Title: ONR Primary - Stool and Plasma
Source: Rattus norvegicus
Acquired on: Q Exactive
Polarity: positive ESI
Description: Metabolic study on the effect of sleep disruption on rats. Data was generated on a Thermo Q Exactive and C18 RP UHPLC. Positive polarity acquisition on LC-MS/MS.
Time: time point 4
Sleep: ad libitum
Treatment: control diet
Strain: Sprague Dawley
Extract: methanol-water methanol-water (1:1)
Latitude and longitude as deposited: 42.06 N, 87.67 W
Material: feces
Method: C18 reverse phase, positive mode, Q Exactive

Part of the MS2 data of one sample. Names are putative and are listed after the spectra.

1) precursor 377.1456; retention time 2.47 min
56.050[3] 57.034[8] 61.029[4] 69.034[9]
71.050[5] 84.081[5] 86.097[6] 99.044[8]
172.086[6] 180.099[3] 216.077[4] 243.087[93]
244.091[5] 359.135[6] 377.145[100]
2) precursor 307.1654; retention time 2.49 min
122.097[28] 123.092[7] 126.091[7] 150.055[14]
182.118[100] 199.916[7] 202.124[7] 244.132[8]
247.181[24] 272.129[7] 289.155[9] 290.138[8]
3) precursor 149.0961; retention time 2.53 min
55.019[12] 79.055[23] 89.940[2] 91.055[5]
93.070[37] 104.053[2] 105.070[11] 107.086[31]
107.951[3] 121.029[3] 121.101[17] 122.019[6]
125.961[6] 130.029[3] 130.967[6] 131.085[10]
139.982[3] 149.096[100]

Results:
1 (377.1456): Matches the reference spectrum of Riboflavin. Formula C17H20N4O6, ion [M+H]+, structure Cc1cc2nc3c(O)nc(=O)nc-3n(CC(O)C(O)C(O)CO)c2cc1C. Belongs to Organoheterocyclic compounds / Pteridines and derivatives.
Peak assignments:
57.034 C3H5O+
61.029 C2H5O2+
69.034 C4H5O+
71.050 C4H7O+
99.044 C5H7O2+
172.086 C10H10N3+
216.077 C11H10N3O2+
377.145 C17H21N4O6+ precursor
2 (307.1654): Tentative composition C16H23N2O4+. Another ion of the same compound would help confirm this.
Peak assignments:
122.097 C8H12N+
123.092 C7H11N2+
126.091 C7H12NO+
150.055 C8H8NO2+
182.118 C10H16NO2+
202.124 C13H16NO+
272.129 C16H18NO3+ (loss of H2O + NH3)
289.155 C16H21N2O3+ (loss of H2O)
290.138 C16H20NO4+ (loss of NH3)
3 (149.0961): Composition C10H13O+; not identified further.
Peak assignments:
55.019 C3H3O+ (loss of C7H10)
79.055 C6H7+ (loss of C4H6O)
91.055 C7H7+ (loss of C3H6O)
93.070 C7H9+ (loss of C3H4O)
105.070 C8H9+ (loss of C2H4O)
107.086 C8H11+ (loss of C2H2O)
121.101 C9H13+ (loss of CO)
131.085 C10H11+ (loss of H2O)
149.096 C10H13O+ precursor
Possible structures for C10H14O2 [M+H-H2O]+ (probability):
4-cyclohexa-1,5-dien-1-ylbutanoic acid, O=C(O)CCCC1=CCCC=C1: 4%
not listed: 96%
